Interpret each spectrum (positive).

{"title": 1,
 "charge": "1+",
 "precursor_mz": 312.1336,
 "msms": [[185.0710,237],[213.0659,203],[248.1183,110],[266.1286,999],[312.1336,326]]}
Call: Main product ions: 266.1286 C16H16N3O+, 185.0710 C11H9N2O+. C17H18N3O3+; most likely C17H17N3O3 as [M+H]+. No structure assigned. (p = 1.00). Observed at 4.6 min.
Ranked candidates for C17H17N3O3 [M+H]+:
- CC(C)C(NC(=O)c1cc2c(cn1)[nH]c1ccccc12)C(=O)O: 0.31
- CC(C)C(NC(=O)c1nccc2c1[nH]c1ccccc12)C(=O)O (in silico): 0.09
- not listed: 0.60

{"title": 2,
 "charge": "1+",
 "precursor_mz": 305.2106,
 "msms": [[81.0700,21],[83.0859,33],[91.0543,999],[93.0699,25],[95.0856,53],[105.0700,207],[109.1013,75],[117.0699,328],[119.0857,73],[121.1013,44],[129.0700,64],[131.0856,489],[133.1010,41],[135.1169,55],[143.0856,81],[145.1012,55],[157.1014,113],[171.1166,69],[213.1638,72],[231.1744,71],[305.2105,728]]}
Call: Main product ions: 157.1014 C12H13+, 143.0856 C11H11+, 131.0856 C10H11+, 117.0699 C9H9+, 105.0700 C8H9+, 91.0543 C7H7+. Composition C19H29O3+; not identified further. (p = 1.00). Observed at 4.2 min.

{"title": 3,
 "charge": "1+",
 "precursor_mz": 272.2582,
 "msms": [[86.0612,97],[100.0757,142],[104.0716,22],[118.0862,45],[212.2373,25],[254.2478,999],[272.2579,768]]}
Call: Fragment formulas: 254.2478 C16H32NO+, 118.0862 C5H12NO2+, 100.0757 C5H10NO+. C16H34NO2+; most likely C16H33NO2 as [M+H]+. No structure assigned. (p = 0.81). Observed at 4.5 min.
Ranked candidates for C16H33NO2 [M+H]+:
- CCCCCCCCCCCCN1CCOC(O)C1 (in silico): 0.11
- not listed: 0.89

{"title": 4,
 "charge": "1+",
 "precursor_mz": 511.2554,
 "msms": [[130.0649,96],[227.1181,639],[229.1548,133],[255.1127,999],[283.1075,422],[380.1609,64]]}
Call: Main product ions: 283.1075 C16H15N2O3+, 255.1127 C15H15N2O2+, 229.1548 C11H21N2O3+, 227.1181 C14H15N2O+. C27H35N4O6+; most likely C27H34N4O6 as [M+H]+. No structure assigned. (p = 0.95). Observed at 3.4 min.

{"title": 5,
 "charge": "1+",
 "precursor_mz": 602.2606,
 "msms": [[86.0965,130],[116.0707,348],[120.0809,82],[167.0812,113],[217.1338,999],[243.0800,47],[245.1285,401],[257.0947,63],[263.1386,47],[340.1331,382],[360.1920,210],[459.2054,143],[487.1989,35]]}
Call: Assigned ions: 340.1331 C15H22N3O4S+, 245.1285 C14H17N2O2+, 217.1338 C13H17N2O+, 116.0707 C5H10NO2+. C29H40N5O7S+; most likely C29H39N5O7S as [M+H]+. No structure assigned. (p = 1.00). Observed at 3.0 min.
Ranked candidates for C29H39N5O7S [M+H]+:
- CSCCC(NC(=O)C1CCC(=O)N1)C(=O)N1CCCC1C(=O)NC(Cc1ccccc1)C(=O)N1CCCC1C(=O)O (in silico): 0.22
- not listed: 0.78

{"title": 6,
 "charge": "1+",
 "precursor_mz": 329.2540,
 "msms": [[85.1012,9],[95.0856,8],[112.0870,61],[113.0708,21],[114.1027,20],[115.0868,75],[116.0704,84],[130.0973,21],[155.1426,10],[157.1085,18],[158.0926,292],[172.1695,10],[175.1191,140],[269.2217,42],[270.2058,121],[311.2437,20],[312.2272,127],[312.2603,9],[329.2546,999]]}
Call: Fragments: 312.2272 C16H30N3O3+, 175.1191 C6H15N4O2+, 158.0926 C6H12N3O2+. Putatively C10:0 N-Acyl Arginine (C16H32N4O3, [M+H]+): CCCCCCCCCC(=O)NC(CCCN=C(N)N)C(=O)O. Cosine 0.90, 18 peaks. Observed at 3.6 min.

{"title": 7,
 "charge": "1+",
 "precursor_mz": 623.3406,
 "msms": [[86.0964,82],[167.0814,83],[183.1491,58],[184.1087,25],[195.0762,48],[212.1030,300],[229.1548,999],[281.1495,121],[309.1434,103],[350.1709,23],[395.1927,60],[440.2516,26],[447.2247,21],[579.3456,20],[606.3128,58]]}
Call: Peaks explained: 281.1495 C14H21N2O4+, 229.1548 C11H21N2O3+, 212.1030 C9H14N3O3+, 167.0814 C8H11N2O2+. C29H47N6O9+; most likely C29H46N6O9 as [M+H]+. No structure assigned. (p = 0.98). Observed at 3.2 min.

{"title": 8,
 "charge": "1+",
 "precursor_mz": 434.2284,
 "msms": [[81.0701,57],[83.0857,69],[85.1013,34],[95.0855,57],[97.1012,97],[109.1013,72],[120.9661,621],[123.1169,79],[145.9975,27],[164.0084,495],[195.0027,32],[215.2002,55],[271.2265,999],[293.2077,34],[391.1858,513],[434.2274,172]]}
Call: Peaks explained: 391.1858 C16H33NaO7P+, 271.2265 C16H31O3+. [M+Na]+ of LPE 13:0, C18H38NO7P. (p = 0.94). Observed at 4.4 min.

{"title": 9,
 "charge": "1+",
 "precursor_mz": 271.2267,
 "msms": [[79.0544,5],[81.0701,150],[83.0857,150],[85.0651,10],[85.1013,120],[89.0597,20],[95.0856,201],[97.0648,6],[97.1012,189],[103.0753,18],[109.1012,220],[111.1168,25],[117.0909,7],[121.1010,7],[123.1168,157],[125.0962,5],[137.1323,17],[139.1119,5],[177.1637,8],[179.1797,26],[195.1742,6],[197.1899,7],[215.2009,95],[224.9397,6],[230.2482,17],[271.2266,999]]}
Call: Composition C16H31O3+; not identified further. (p = 0.99) Co-elutes with scan 8, which gives this ion as a fragment: possibly formed in the source. Observed at 4.4 min.

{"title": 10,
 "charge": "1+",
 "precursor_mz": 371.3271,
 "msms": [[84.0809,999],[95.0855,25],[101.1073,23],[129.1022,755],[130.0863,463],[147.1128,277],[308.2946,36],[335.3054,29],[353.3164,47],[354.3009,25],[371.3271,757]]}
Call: Assigned ions: 129.1022 C6H13N2O+, 84.0809 C5H10N+. [M+H]+ of C21H42N2O3; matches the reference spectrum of CCCCCCCCCCCCCCC(=O)NC(CCCCN)C(=O)O. The spectrum does not place double bonds or branches. Observed at 4.9 min.

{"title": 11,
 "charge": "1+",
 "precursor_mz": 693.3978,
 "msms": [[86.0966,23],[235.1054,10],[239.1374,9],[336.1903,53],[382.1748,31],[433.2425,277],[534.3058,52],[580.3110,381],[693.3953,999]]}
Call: C35H54N6NaO7+; most likely C35H54N6O7 as [M+Na]+. No structure assigned. Class: Polypeptides. (p = 0.99). Observed at 3.1 min.
Ranked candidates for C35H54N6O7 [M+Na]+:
- CC(C)CC(NC(=O)C(Cc1ccccc1)NC(=O)C1CCCN1C(=O)C1CCCN1C(=O)C(NC(=O)C(N)C(C)C)C(C)C)C(=O)O: 0.45
- CCC(C)C(NC(=O)C(Cc1ccccc1)NC(=O)C1CCCN1C(=O)C1CCCN1C(=O)C(NC(=O)C(N)C(C)C)C(C)C)C(=O)O (in silico): 0.05
- not listed: 0.50

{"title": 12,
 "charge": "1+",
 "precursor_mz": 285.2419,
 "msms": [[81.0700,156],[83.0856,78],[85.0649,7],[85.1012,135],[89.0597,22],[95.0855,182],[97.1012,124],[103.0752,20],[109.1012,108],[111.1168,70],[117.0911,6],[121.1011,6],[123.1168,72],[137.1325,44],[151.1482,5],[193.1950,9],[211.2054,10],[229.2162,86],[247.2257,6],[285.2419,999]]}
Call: Main product ions: 229.2162 C14H29O2+, 109.1012 C8H13+, 97.1012 C7H13+, 95.0855 C7H11+, 85.1012 C6H13+, 81.0700 C6H9+. Composition C17H33O3+; not identified further. (p = 1.00). Observed at 4.7 min.

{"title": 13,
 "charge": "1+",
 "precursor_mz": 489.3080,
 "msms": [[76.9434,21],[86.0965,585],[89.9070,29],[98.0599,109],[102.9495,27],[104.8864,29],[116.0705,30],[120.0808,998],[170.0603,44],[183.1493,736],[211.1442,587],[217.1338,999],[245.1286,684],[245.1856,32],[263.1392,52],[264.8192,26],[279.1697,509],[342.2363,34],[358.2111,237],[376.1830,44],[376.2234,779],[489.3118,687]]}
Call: Peaks explained: 376.2234 C20H30N3O4+, 217.1338 C13H17N2O+, 183.1493 C10H19N2O+. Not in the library, but it fragments like diprotin A (CCC(C)C(N)C(=O)N1CCCC1C(=O)NC(C(=O)O)C(C)CC) offset by +147.0684 = +C9H9NO. So [M+H]+ of C26H40N4O5. Treat the relationship as a lead only. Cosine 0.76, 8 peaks. Observed at 3.1 min.

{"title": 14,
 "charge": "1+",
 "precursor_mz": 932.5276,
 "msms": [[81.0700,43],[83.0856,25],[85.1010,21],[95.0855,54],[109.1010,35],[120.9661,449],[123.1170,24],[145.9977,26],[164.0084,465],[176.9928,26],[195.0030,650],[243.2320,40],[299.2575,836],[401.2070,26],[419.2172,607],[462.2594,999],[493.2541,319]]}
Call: No annotation. Observed at 4.9 min.

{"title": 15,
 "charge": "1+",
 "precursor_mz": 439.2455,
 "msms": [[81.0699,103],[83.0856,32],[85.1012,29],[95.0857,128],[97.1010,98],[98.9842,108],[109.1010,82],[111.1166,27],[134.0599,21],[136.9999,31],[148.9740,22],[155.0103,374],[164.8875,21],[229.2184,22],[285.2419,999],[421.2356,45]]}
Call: Assigned ions: 285.2419 C17H33O3+, 155.0103 C3H8O5P+, 98.9842 H4O4P+, 95.0857 C7H11+. Composition C20H40O8P+; not identified further. Class: Glycerophospholipids. (p = 0.97). Observed at 4.7 min.

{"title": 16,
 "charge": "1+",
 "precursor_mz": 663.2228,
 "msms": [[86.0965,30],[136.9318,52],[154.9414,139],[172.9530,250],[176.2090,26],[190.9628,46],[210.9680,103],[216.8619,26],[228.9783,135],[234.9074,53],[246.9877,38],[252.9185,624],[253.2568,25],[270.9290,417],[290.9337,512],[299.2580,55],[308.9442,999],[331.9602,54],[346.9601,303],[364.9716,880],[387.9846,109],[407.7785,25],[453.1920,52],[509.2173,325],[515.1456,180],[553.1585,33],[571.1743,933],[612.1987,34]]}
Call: No annotation. Observed at 4.6 min.

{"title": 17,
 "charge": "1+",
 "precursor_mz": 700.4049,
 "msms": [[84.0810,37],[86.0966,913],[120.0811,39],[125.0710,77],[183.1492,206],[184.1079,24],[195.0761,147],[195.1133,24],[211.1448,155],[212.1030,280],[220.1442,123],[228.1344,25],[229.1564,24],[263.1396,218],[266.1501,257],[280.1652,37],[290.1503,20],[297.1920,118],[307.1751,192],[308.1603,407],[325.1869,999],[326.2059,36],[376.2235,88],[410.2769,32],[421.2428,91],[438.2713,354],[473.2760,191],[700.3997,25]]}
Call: Peaks explained: 438.2713 C21H36N5O5+, 308.1603 C15H22N3O4+, 212.1030 C9H14N3O3+, 86.0966 C5H12N+. C35H54N7O8+; most likely C35H53N7O8 as [M+H]+. No structure assigned. (p = 0.96). Observed at 3.1 min.

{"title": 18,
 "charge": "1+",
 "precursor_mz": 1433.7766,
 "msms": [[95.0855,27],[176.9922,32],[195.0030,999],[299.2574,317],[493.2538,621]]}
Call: Not annotated. Observed at 4.9 min.

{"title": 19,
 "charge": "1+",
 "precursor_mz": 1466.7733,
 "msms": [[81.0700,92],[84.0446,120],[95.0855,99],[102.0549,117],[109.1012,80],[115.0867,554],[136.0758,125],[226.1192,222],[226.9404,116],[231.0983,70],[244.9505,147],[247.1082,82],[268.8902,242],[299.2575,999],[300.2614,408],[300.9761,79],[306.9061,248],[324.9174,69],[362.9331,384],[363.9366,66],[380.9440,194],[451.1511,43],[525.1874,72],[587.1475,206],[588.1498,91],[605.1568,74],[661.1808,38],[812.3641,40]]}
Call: Composition C73H109N11NaO19+; not identified further. This ion alone may not settle the call. (p = 0.92). Observed at 4.9 min.

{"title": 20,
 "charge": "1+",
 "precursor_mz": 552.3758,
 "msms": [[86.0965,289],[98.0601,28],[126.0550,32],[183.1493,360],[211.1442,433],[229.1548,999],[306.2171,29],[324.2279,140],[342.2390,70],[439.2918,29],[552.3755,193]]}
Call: Peaks explained: 342.2390 C17H32N3O4+, 324.2279 C17H30N3O3+, 229.1548 C11H21N2O3+, 211.1442 C11H19N2O2+, 183.1493 C10H19N2O+, 86.0965 C5H12N+. C28H50N5O6+; most likely C28H49N5O6 as [M+H]+. No structure assigned. Class: Carboxylic acids and derivatives. (p = 1.00). Observed at 3.0 min.
Ranked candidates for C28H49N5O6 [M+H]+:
- CC(C)CC(N)C(=O)N1CCCC1C(=O)NC(CC(C)C)C(=O)N1CCCC1C(=O)NC(CC(C)C)C(=O)O: 0.33
- CCC(C)C(N)C(=O)N1CCCC1C(=O)NC(C(=O)N1CCCC1C(=O)NC(C(=O)O)C(C)CC)C(C)CC (in silico): 0.10
- not listed: 0.57

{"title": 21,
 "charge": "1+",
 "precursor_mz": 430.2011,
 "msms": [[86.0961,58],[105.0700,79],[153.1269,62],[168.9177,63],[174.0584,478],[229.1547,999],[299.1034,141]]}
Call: Peaks explained: 229.1547 C11H21N2O3+, 174.0584 C7H12NO2S+. C19H32N3O6S+; most likely C19H31N3O6S as [M+H]+. No structure assigned. (p = 0.90). Observed at 3.2 min.

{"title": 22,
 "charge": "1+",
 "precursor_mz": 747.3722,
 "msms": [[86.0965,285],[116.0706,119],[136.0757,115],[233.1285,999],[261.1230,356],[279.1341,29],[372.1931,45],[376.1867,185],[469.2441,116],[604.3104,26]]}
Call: Fragment formulas: 261.1230 C14H17N2O3+, 233.1285 C13H17N2O2+, 86.0965 C5H12N+. C39H51N6O9+; most likely C39H50N6O9 as [M+H]+. No structure assigned. (p = 0.97). Observed at 3.3 min.
Ranked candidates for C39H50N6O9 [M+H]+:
- CC(C)CC(NC(=O)C(Cc1ccccc1)NC(=O)C1CCC(=O)N1)C(=O)N1CCCC1C(=O)NC(Cc1ccc(O)cc1)C(=O)N1CCCC1C(=O)O (in silico): 0.18
- not listed: 0.82

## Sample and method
Organism: Bacillus subtilis
MS platform: Q-Exactive
Study design: LC-MS/MS data from Bacillus subtilis cultures used as test data for an MZmine and GNPS tutorial. The design compares a wild type with a surfactin (srf) knockout and a post-interaction sample.
Run details: genotype: surfactin (srf) knockout
Dataset: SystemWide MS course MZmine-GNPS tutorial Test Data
Keywords: Metabolomics, MZmine, GNPS, test data
